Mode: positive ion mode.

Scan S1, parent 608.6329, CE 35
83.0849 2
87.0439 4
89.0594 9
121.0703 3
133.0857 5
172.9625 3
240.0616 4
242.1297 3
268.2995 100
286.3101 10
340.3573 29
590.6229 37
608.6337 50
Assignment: C40H82NO2+; most likely C40H81NO2 as [M+H]+. No structure assigned. Class: Fatty Acyls. Confidence 0.98. It comes off at 625 s.
Structure candidates for C40H81NO2 [M+H]+, most likely first: 30% N-[(2S,3R)-3-hydroxyoctadecan-2-yl]docosanamide, CCCCCCCCCCCCCCCCCCCCCC(=O)NC(C)C(O)CCCCCCCCCCCCCCC | 5% CCCCCCCCCCCCCCCCCCCCCC(=O)NC(CO)CCCCCCCCCCCCCCCC (in silico) | 65% none of these
Fragment ions: m/z 608.6337 C40H82NO2+ precursor | m/z 590.6229 C40H80NO+ loss of H2O | m/z 340.3573 C22H46NO+ | m/z 286.3101 C18H40NO+ | m/z 268.2995 C18H38N+

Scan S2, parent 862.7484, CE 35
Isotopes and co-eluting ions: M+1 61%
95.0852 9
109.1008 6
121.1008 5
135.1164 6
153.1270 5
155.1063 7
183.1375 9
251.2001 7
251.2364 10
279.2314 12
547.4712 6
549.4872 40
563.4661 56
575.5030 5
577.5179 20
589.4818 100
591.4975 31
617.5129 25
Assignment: Ion formula probably C53H100NO7+. It comes off at 631 s.
Fragment ions: m/z 617.5129 C39H69O5+ | m/z 591.4975 C37H67O5+ | m/z 589.4818 C37H65O5+ | m/z 577.5179 C37H69O4+ | m/z 575.5030 C37H67O4+ | m/z 563.4661 C35H63O5+ | m/z 549.4872 C35H65O4+ | m/z 547.4712 C35H63O4+ | m/z 279.2314 C18H31O2+ | m/z 251.2364 C17H31O+ | m/z 251.2001 C16H27O2+ | m/z 183.1375 C11H19O2+ | m/z 155.1063 C9H15O2+ | m/z 153.1270 C10H17O+ | m/z 135.1164 C10H15+ | m/z 121.1008 C9H13+ | m/z 109.1008 C8H13+ | m/z 95.0852 C7H11+

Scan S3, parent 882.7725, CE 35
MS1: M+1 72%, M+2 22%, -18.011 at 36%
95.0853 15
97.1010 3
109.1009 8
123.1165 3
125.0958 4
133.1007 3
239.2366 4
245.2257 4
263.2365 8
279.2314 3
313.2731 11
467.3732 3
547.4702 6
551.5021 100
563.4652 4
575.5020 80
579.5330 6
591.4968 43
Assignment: [M+NH4]+ of C53H100O8. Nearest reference: TG 50:1;O2; the fit is partial. Only the total of carbons and double bonds is known. Compound class: triacylglycerol. It comes off at 643 s.
Fragment ions: m/z 551.5021 C35H67O4+ | m/z 313.2731 C19H37O3+ | m/z 263.2365 C18H31O+ | m/z 245.2257 C18H29+ | m/z 125.0958 C8H13O+ | m/z 123.1165 C9H15+ | m/z 109.1009 C8H13+

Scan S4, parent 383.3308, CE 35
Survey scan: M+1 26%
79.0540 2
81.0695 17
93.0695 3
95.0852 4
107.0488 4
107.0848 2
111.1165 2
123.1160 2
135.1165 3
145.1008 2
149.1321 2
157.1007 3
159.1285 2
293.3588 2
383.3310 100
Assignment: The ion is C27H43O+. Class: Steroids and steroid derivatives. Confidence 1.00. It comes off at 648 s.
Fragment ions: m/z 383.3310 C27H43O+ precursor | m/z 157.1007 C12H13+ | m/z 149.1321 C11H17+ | m/z 145.1008 C11H13+ | m/z 135.1165 C10H15+ | m/z 123.1160 C9H15+ | m/z 111.1165 C8H15+ | m/z 107.0848 C8H11+ | m/z 107.0488 C7H7O+ | m/z 95.0852 C7H11+ | m/z 93.0695 C7H9+ | m/z 81.0695 C6H9+ | m/z 79.0540 C6H7+

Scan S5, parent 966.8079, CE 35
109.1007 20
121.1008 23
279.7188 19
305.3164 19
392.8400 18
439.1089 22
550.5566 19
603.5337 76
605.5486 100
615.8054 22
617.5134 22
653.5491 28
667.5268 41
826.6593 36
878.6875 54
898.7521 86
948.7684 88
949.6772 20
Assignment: The ion is C59H109NNaO7+. This ion alone may not settle the call. Confidence 0.92. It comes off at 656 s.
Fragment ions: m/z 667.5268 C41H72NaO5+ | m/z 653.5491 C43H73O4+ | m/z 617.5134 C39H69O5+ | m/z 605.5486 C39H73O4+ | m/z 603.5337 C39H71O4+ | m/z 121.1008 C9H13+ | m/z 109.1007 C8H13+

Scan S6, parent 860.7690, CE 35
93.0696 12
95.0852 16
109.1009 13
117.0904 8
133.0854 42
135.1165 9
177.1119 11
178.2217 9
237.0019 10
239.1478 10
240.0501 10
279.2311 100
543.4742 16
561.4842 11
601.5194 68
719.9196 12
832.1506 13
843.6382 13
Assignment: C54H102NO6+; most likely C54H98O6 as [M+NH4]+. No structure assigned. Class: Glycerolipids. Confidence 1.00. It comes off at 659 s.
Fragment ions: m/z 601.5194 C39H69O4+ | m/z 561.4842 C36H65O4+ | m/z 543.4742 C36H63O3+ | m/z 279.2311 C18H31O2+ | m/z 239.1478 C10H23O6+ | m/z 135.1165 C10H15+ | m/z 117.0904 C6H13O2+ | m/z 109.1009 C8H13+ | m/z 95.0852 C7H11+ | m/z 93.0696 C7H9+

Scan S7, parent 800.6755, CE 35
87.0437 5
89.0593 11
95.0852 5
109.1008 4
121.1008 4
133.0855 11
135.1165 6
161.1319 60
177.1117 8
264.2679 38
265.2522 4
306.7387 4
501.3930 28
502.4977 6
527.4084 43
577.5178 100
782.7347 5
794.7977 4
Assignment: The ion is C50H90NO6+. Class: Glycerolipids. Confidence 0.97. It comes off at 660 s.
Fragment ions: m/z 577.5178 C37H69O4+ | m/z 527.4084 C34H55O4+ | m/z 502.4977 C34H64NO+ | m/z 501.3930 C32H53O4+ | m/z 265.2522 C18H33O+ | m/z 264.2679 C18H34N+ | m/z 161.1319 C12H17+ | m/z 135.1165 C10H15+ | m/z 109.1008 C8H13+ | m/z 95.0852 C7H11+ | m/z 87.0437 C4H7O2+

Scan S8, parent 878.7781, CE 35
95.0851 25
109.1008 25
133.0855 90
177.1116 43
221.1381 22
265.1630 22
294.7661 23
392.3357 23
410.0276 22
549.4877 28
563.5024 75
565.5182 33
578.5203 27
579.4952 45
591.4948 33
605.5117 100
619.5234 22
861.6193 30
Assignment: The ion is C54H104NO7+. Class: Glycerolipids. Confidence 0.95. It comes off at 662 s.
Fragment ions: m/z 605.5117 C38H69O5+ | m/z 591.4948 C37H67O5+ | m/z 579.4952 C36H67O5+ | m/z 565.5182 C36H69O4+ | m/z 563.5024 C36H67O4+ | m/z 549.4877 C35H65O4+ | m/z 392.3357 C21H46NO5+ | m/z 265.1630 C12H25O6+ | m/z 109.1008 C8H13+ | m/z 95.0851 C7H11+

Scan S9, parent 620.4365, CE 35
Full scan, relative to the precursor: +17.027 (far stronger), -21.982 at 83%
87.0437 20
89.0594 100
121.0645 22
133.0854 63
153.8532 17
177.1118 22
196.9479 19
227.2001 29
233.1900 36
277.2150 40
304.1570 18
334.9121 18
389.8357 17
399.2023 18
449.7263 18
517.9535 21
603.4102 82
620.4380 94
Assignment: C32H62NO10+; most likely C32H58O10 as [M+NH4]+. No structure assigned. Confidence 0.93. It comes off at 662 s.
Structure candidates for C32H58O10 [M+NH4]+, most likely first: 29% Igepal CA, CC(C)(C)CC(C)(C)c1ccc(OCCOCCOCCOCCOCCOCCOCCOCCOCCO)cc1 | 17% CCCCCCCCc1ccc(OCCOCCOCCOCCOCCOCCOCCOCCOCCO)cc1 | 3% CCCCCCCCc1ccccc1OCCOCCOCCOCCOCCOCCOCCOCCOCCO | 51% none of these
Fragment ions: m/z 620.4380 C32H62NO10+ precursor | m/z 603.4102 C32H59O10+ loss of NH3 | m/z 277.2150 C18H29O2+ | m/z 233.1900 C16H25O+ | m/z 227.2001 C14H27O2+ | m/z 177.1118 C8H17O4+ | m/z 133.0854 C6H13O3+ | m/z 121.0645 C8H9O+ | m/z 89.0594 C4H9O2+ | m/z 87.0437 C4H7O2+

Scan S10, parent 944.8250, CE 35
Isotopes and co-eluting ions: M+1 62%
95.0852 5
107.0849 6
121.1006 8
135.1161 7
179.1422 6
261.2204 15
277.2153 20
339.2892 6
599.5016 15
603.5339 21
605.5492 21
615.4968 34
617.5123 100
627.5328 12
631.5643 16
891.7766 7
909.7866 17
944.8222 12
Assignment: Ion formula probably C59H110NO7+. It comes off at 665 s.
Fragment ions: m/z 944.8222 C59H110NO7+ precursor | m/z 909.7866 C59H105O6+ loss of H2O + NH3 | m/z 891.7766 C59H103O5+ loss of 2 H2O + NH3 | m/z 631.5643 C41H75O4+ | m/z 627.5328 C41H71O4+ | m/z 617.5123 C39H69O5+ | m/z 615.4968 C39H67O5+ | m/z 605.5492 C39H73O4+ | m/z 603.5339 C39H71O4+ | m/z 599.5016 C39H67O4+ | m/z 339.2892 C21H39O3+ | m/z 277.2153 C18H29O2+ | m/z 261.2204 C18H29O+ | m/z 179.1422 C12H19O+ | m/z 135.1161 C10H15+ | m/z 121.1006 C9H13+ | m/z 107.0849 C8H11+ | m/z 95.0852 C7H11+

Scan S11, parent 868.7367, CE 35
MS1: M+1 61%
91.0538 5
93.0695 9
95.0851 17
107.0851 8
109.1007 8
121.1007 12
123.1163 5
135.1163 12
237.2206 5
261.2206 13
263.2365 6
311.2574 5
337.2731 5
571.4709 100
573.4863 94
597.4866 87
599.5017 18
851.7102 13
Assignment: [M+NH4]+ of TG 52:6, C55H94O6 (rule-based lipid annotation). Sum composition; the individual chains are not resolved. It comes off at 673 s.
Fragment ions: m/z 851.7102 C55H95O6+ loss of NH3 | m/z 599.5017 C39H67O4+ | m/z 597.4866 C39H65O4+ | m/z 573.4863 C37H65O4+ | m/z 571.4709 C37H63O4+ | m/z 337.2731 C21H37O3+ | m/z 311.2574 C19H35O3+ | m/z 263.2365 C18H31O+ | m/z 261.2206 C18H29O+ | m/z 237.2206 C16H29O+ | m/z 135.1163 C10H15+ | m/z 123.1163 C9H15+ | m/z 121.1007 C9H13+ | m/z 109.1007 C8H13+ | m/z 107.0851 C8H11+ | m/z 95.0851 C7H11+ | m/z 93.0695 C7H9+ | m/z 91.0538 C7H7+

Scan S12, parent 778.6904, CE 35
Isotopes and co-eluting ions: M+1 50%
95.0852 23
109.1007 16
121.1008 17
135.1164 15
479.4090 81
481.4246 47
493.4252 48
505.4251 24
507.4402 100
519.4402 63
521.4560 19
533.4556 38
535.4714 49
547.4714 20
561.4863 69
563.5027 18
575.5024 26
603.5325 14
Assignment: Lipid: TG 45:2 (C48H88O6, [M+NH4]+). Only the total of carbons and double bonds is known. It comes off at 673 s.
Fragment ions: m/z 603.5325 C39H71O4+ | m/z 575.5024 C37H67O4+ | m/z 563.5027 C36H67O4+ | m/z 561.4863 C36H65O4+ | m/z 547.4714 C35H63O4+ | m/z 535.4714 C34H63O4+ | m/z 533.4556 C34H61O4+ | m/z 521.4560 C33H61O4+ | m/z 519.4402 C33H59O4+ | m/z 507.4402 C32H59O4+ | m/z 505.4251 C32H57O4+ | m/z 493.4252 C31H57O4+ | m/z 481.4246 C30H57O4+ | m/z 479.4090 C30H55O4+ | m/z 135.1164 C10H15+ | m/z 121.1008 C9H13+ | m/z 109.1007 C8H13+ | m/z 95.0852 C7H11+

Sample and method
MS platform: Obitrap ID-X Tribrid
Study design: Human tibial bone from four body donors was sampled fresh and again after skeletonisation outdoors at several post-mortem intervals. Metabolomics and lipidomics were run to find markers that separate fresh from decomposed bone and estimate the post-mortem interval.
Run type: pooled QC
Method: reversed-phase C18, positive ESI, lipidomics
Run details: material: Bone
Dataset: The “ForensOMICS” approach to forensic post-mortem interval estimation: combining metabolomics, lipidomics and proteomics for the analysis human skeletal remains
